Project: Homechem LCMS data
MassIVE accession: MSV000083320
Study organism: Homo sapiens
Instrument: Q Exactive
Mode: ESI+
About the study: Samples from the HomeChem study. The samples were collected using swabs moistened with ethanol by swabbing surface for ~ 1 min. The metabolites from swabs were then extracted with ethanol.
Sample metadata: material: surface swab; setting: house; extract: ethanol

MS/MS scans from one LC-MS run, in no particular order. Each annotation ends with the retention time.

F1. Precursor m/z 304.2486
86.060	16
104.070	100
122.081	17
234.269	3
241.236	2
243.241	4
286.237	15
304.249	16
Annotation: Ion C16H34NO4+, likely [M+H]+ of C16H33NO4; structure open. Estimated probability 0.98. tR 5.3 min.
Assigned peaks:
  86.060 C4H8NO+
  104.070 C4H10NO2+
  122.081 C4H12NO3+
  286.237 C16H32NO3+
  304.249 C16H34NO4+ (precursor)
Chance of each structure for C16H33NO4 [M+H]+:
  0.13 [2-amino-3-hydroxy-2-(hydroxymethyl)propyl] dodecanoate, CCCCCCCCCCCC(=O)OCC(N)(CO)CO
  0.04 N-[1,3-dihydroxy-2-(hydroxymethyl)propan-2-yl]dodecanamide, CCCCCCCCCCCC(=O)NC(CO)(CO)CO
  0.83 not listed

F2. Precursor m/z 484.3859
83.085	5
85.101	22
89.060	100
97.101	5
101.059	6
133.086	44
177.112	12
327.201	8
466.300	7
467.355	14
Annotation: Ion C24H54NO8+, likely [M+NH4]+ of C24H50O8; structure open. Class: Organooxygen compounds. Estimated probability 0.98. tR 4.8 min.
Assigned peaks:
  83.085 C6H11+
  85.101 C6H13+
  89.060 C4H9O2+
  97.101 C7H13+
  101.059 C5H9O2+
  133.086 C6H13O3+
  177.112 C8H17O4+
  327.201 C14H31O8+
  467.355 C24H51O8+
Chance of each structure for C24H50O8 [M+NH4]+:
  0.50 CCCCCCCCCCOCCOCCOCCOCCOCCOCCOCCO
  0.50 not listed

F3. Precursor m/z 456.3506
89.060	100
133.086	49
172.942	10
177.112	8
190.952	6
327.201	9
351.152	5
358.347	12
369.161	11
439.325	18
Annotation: Ion C22H50NO8+, likely [M+NH4]+ of C22H46O8; structure open. Class: Organooxygen compounds. Estimated probability 0.93. tR 5.2 min.
Assigned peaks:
  89.060 C4H9O2+
  133.086 C6H13O3+
  177.112 C8H17O4+
  327.201 C14H31O8+
  439.325 C22H47O8+
Chance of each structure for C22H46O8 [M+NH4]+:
  0.36 CCCCCCCCOCCOCCOCCOCCOCCOCCOCCO
  0.64 not listed

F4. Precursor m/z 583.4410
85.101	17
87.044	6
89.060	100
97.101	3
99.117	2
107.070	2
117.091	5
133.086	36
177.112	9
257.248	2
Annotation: Polidocanol, CCCCCCCCCCCCOCCOCCOCCOCCOCCOCCOCCOCCOCCO or a close isomer (C30H62O10, [M+H]+). Class: Organooxygen compounds. Estimated probability 0.92. tR 5.6 min.
Assigned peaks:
  85.101 C6H13+
  87.044 C4H7O2+
  89.060 C4H9O2+
  117.091 C6H13O2+
  133.086 C6H13O3+
  177.112 C8H17O4+
Chance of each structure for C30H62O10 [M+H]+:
  0.41 Polidocanol, CCCCCCCCCCCCOCCOCCOCCOCCOCCOCCOCCOCCOCCO
  0.59 not listed

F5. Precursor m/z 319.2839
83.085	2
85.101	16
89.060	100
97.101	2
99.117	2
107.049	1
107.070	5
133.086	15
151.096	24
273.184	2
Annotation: The ion is C18H39O4+. Class: Organooxygen compounds. Estimated probability 0.99. tR 5.5 min.
Assigned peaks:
  85.101 C6H13+
  107.070 C4H11O3+
  151.096 C6H15O4+

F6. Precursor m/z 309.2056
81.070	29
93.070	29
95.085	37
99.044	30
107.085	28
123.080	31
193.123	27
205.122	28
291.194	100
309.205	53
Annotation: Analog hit: FA 18:2;O3 | [M+H-2H2O]+ | delta +15.9949 | +O. Ion formula C18H29O4+. Reads as an extra oxygen (hydroxylated or oxidized form). The link is tentative. tR 4.7 min.
Assigned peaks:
  81.070 C6H9+
  93.070 C7H9+
  95.085 C7H11+
  107.085 C8H11+
  123.080 C8H11O+
  291.194 C18H27O3+
  309.205 C18H29O4+ (precursor)

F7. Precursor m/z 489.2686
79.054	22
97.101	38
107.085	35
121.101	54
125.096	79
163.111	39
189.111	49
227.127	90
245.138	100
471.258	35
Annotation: The ion is C24H41O10+. Estimated probability 0.98. tR 4.3 min.
Assigned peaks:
  79.054 C6H7+
  97.101 C7H13+
  107.085 C8H11+
  121.101 C9H13+
  125.096 C8H13O+
  163.111 C11H15O+
  189.111 C9H17O4+
  227.127 C12H19O4+
  245.138 C12H21O5+
  471.258 C24H39O9+

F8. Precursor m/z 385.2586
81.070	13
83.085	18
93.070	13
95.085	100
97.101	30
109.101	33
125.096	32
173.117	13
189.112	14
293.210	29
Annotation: Ion formula probably C21H37O6+. Estimated probability 0.74. tR 4.2 min.
Assigned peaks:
  81.070 C6H9+
  83.085 C6H11+
  93.070 C7H9+
  95.085 C7H11+
  97.101 C7H13+
  109.101 C8H13+
  125.096 C8H13O+
  173.117 C9H17O3+
  189.112 C9H17O4+
  293.210 C18H29O3+

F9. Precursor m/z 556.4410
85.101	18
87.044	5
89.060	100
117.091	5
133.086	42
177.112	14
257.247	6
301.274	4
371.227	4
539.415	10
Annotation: The ion is C28H62NO9+. Class: Organooxygen compounds. Estimated probability 1.00. tR 5.6 min.
Assigned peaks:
  85.101 C6H13+
  87.044 C4H7O2+
  89.060 C4H9O2+
  117.091 C6H13O2+
  133.086 C6H13O3+
  177.112 C8H17O4+
  257.247 C16H33O2+
  301.274 C18H37O3+
  539.415 C28H59O9+

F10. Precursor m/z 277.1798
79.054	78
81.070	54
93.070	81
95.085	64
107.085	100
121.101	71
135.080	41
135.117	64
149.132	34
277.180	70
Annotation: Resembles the [M+H]+ spectrum of 3a-hydroxy-3,5a,9-trimethyl-2H,3H,3aH,4H,5H,5aH,6H,7H,8H,9bH-naphtho[1,2-b]furan-2-one (CC1=C2C3OC(=O)C(C)C3(O)CCC2(C)CCC1, m/z 251.1642); the precursor differs by +C2H2. So [M+H]+ of C17H24O3. The formula is firmer than the structure. tR 4.5 min.
Assigned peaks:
  79.054 C6H7+
  81.070 C6H9+
  93.070 C7H9+
  95.085 C7H11+
  107.085 C8H11+
  121.101 C9H13+
  135.080 C9H11O+
  135.117 C10H15+
  149.132 C11H17+
  277.180 C17H25O3+ (precursor)

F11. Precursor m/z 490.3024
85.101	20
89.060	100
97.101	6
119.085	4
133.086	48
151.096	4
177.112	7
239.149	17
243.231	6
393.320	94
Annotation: Ion C21H48NO9S+, likely [M+NH4]+ of C21H44O9S; structure open. Class: Organic sulfuric acids and derivatives. Estimated probability 0.95. tR 4.9 min.
Assigned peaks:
  85.101 C6H13+
  89.060 C4H9O2+
  97.101 C7H13+
  119.085 C9H11+
  133.086 C6H13O3+
  177.112 C8H17O4+
  239.149 C10H23O6+
  243.231 C15H31O2+
  393.320 C21H45O6+
Chance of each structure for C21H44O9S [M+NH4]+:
  0.19 CCCCCCCCCCCOCCOCCOCCOCCOCCOS(=O)(=O)O (in silico)
  0.81 not listed

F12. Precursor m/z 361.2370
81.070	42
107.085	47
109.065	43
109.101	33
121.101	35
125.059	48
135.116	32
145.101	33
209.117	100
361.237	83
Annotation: The ion is C22H33O4+. Estimated probability 1.00. tR 4.4 min.
Assigned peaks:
  81.070 C6H9+
  107.085 C8H11+
  109.065 C7H9O+
  109.101 C8H13+
  121.101 C9H13+
  125.059 C7H9O2+
  135.116 C10H15+
  145.101 C11H13+
  209.117 C12H17O3+
  361.237 C22H33O4+ (precursor)

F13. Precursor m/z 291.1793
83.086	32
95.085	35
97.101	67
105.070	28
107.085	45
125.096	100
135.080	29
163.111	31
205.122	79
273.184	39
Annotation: Ion C14H27O6+, likely [M+H]+ of C14H26O6; structure open. Estimated probability 0.98. tR 4.0 min.
Assigned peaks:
  83.086 C6H11+
  95.085 C7H11+
  97.101 C7H13+
  105.070 C8H9+
  107.085 C8H11+
  125.096 C8H13O+
  135.080 C9H11O+
  163.111 C11H15O+
  205.122 C13H17O2+

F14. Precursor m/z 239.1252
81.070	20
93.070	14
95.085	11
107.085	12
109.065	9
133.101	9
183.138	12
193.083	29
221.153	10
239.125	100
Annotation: The ion is C11H20NaO4+. Another ion of the same compound would help confirm this. Estimated probability 0.97. tR 4.2 min.
Assigned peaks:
  81.070 C6H9+
  93.070 C7H9+
  95.085 C7H11+
  107.085 C8H11+
  109.065 C7H9O+
  133.101 C10H13+
  193.083 C9H14NaO3+
  239.125 C11H20NaO4+ (precursor)

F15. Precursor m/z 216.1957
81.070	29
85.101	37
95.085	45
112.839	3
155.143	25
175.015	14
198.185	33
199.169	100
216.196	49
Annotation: The ion is C12H26NO2+. Class: Organonitrogen compounds. Estimated probability 1.00. tR 4.6 min.
Assigned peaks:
  81.070 C6H9+
  85.101 C6H13+
  95.085 C7H11+
  155.143 C10H19O+
  198.185 C12H24NO+
  199.169 C12H23O2+
  216.196 C12H26NO2+ (precursor)

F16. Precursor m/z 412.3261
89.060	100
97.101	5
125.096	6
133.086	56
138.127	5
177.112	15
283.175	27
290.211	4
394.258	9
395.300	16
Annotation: Ion C20H46NO7+, likely [M+NH4]+ of C20H42O7; structure open. Class: Organooxygen compounds. Estimated probability 0.97. tR 5.1 min.
Assigned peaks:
  89.060 C4H9O2+
  97.101 C7H13+
  125.096 C8H13O+
  133.086 C6H13O3+
  177.112 C8H17O4+
  283.175 C12H27O7+
  395.300 C20H43O7+
Chance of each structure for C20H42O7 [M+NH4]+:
  0.38 CCCCCCCCOCCOCCOCCOCCOCCOCCO
  0.04 CCCCC(CC)COCCOCCOCCOCCOCCOCCO
  0.58 not listed

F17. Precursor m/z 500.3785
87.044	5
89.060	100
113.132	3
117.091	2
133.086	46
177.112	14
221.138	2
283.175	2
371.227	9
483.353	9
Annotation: Ion C24H54NO9+, likely [M+NH4]+ of C24H50O9; structure open. Class: Organooxygen compounds. Estimated probability 1.00. tR 5.2 min.
Assigned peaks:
  87.044 C4H7O2+
  89.060 C4H9O2+
  133.086 C6H13O3+
  177.112 C8H17O4+
  371.227 C16H35O9+
  483.353 C24H51O9+
Chance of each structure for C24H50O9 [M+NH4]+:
  0.47 CCCCCCCCOCCOCCOCCOCCOCCOCCOCCOCCO
  0.05 CCCCC(CC)COCCOCCOCCOCCOCCOCCOCCOCCO
  0.48 not listed

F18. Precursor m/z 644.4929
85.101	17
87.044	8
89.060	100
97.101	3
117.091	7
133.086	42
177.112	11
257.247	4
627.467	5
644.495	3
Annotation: The ion is C32H70NO11+. Class: Organooxygen compounds. Estimated probability 0.99. tR 5.6 min.
Assigned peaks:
  85.101 C6H13+
  87.044 C4H7O2+
  89.060 C4H9O2+
  117.091 C6H13O2+
  133.086 C6H13O3+
  177.112 C8H17O4+
  257.247 C16H33O2+
  627.467 C32H67O11+
  644.495 C32H70NO11+ (precursor)

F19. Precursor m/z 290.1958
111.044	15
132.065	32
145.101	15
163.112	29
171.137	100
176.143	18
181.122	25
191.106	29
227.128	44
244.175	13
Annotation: The ion is C14H28NO5+. Estimated probability 0.97. tR 4.5 min.
Assigned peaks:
  111.044 C6H7O2+
  145.101 C11H13+
  163.112 C11H15O+
  171.137 C10H19O2+
  176.143 C12H18N+
  181.122 C11H17O2+
  191.106 C12H15O2+
  227.128 C12H19O4+

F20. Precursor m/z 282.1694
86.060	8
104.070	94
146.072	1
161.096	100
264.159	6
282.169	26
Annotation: Ion C15H24NO4+, likely [M+H]+ of C15H23NO4; structure open. Estimated probability 1.00. tR 4.2 min.
Assigned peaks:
  86.060 C4H8NO+
  104.070 C4H10NO2+
  161.096 C11H13O+
  264.159 C15H22NO3+
  282.169 C15H24NO4+ (precursor)
Chance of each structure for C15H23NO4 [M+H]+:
  0.19 CC(C)(C)c1ccc(C(=O)NC(CO)(CO)CO)cc1
  0.04 CCCCc1ccc(C(=O)NC(CO)(CO)CO)cc1
  0.77 not listed

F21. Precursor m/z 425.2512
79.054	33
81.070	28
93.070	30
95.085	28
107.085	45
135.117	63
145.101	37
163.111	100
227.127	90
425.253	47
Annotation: Ion C23H37O7+, likely [M+H]+ of C23H36O7; structure open. Estimated probability 0.76. tR 4.5 min.
Assigned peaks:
  79.054 C6H7+
  81.070 C6H9+
  93.070 C7H9+
  95.085 C7H11+
  107.085 C8H11+
  135.117 C10H15+
  145.101 C11H13+
  163.111 C11H15O+
  227.127 C12H19O4+
  425.253 C23H37O7+ (precursor)

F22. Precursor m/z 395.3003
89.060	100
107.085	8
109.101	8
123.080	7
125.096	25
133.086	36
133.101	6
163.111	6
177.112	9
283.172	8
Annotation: The ion is C20H43O7+. Another ion of the same compound would help confirm this. Estimated probability 0.92. tR 5.1 min.
Assigned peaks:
  89.060 C4H9O2+
  107.085 C8H11+
  109.101 C8H13+
  123.080 C8H11O+
  125.096 C8H13O+
  133.086 C6H13O3+
  133.101 C10H13+
  163.111 C11H15O+
  177.112 C8H17O4+

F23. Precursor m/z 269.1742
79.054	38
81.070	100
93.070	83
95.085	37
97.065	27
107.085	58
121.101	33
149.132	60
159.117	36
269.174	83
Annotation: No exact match. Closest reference: Dodecanedioic acid, O=C(O)CCCCCCCCCCC(=O)O ([M+H-H2O]+ 213.1485), shifted by +56.0262 (+C3H4O). That gives C15H25O4+. The scaffold is a hypothesis. tR 4.0 min.
Assigned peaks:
  79.054 C6H7+
  81.070 C6H9+
  93.070 C7H9+
  95.085 C7H11+
  97.065 C6H9O+
  107.085 C8H11+
  121.101 C9H13+
  149.132 C11H17+
  159.117 C12H15+
  269.174 C15H25O4+ (precursor)

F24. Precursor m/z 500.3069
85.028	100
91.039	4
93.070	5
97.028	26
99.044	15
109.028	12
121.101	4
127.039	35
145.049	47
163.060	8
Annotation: Ion C22H46NO11+, likely [M+NH4]+ of C22H42O11; structure open. Estimated probability 0.94. tR 4.2 min.
Assigned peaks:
  85.028 C4H5O2+
  91.039 C3H7O3+
  93.070 C7H9+
  97.028 C5H5O2+
  99.044 C5H7O2+
  109.028 C6H5O2+
  121.101 C9H13+
  127.039 C6H7O3+
  145.049 C6H9O4+
  163.060 C6H11O5+

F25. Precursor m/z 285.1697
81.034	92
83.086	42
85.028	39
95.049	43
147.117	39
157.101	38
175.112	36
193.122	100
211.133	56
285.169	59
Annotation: The ion is C15H25O5+. Class: Fatty Acyls. Estimated probability 1.00. tR 4.2 min.
Assigned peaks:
  81.034 C5H5O+
  83.086 C6H11+
  85.028 C4H5O2+
  95.049 C6H7O+
  147.117 C11H15+
  157.101 C12H13+
  175.112 C12H15O+
  193.122 C12H17O2+
  211.133 C12H19O3+
  285.169 C15H25O5+ (precursor)

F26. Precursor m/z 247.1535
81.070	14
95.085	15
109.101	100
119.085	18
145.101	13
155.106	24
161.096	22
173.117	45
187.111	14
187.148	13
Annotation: Ion C12H23O5+, likely [M+H]+ of C12H22O5; structure open. Estimated probability 0.94. tR 4.0 min.
Assigned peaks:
  81.070 C6H9+
  95.085 C7H11+
  109.101 C8H13+
  119.085 C9H11+
  145.101 C11H13+
  155.106 C9H15O2+
  161.096 C11H13O+
  173.117 C9H17O3+

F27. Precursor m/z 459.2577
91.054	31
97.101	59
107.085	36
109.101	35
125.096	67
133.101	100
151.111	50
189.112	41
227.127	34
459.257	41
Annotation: Ion formula probably C23H39O9+. Estimated probability 0.83. tR 4.2 min.
Assigned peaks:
  91.054 C7H7+
  97.101 C7H13+
  107.085 C8H11+
  109.101 C8H13+
  125.096 C8H13O+
  133.101 C10H13+
  151.111 C10H15O+
  189.112 C9H17O4+
  227.127 C12H19O4+
  459.257 C23H39O9+ (precursor)

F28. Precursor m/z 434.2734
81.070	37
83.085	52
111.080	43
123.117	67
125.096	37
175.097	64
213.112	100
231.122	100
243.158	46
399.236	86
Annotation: The ion is C21H40NO8+. Estimated probability 1.00. tR 4.4 min.
Assigned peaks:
  81.070 C6H9+
  83.085 C6H11+
  111.080 C7H11O+
  123.117 C9H15+
  125.096 C8H13O+
  175.097 C8H15O4+
  213.112 C11H17O4+
  231.122 C11H19O5+
  243.158 C13H23O4+
  399.236 C21H35O7+
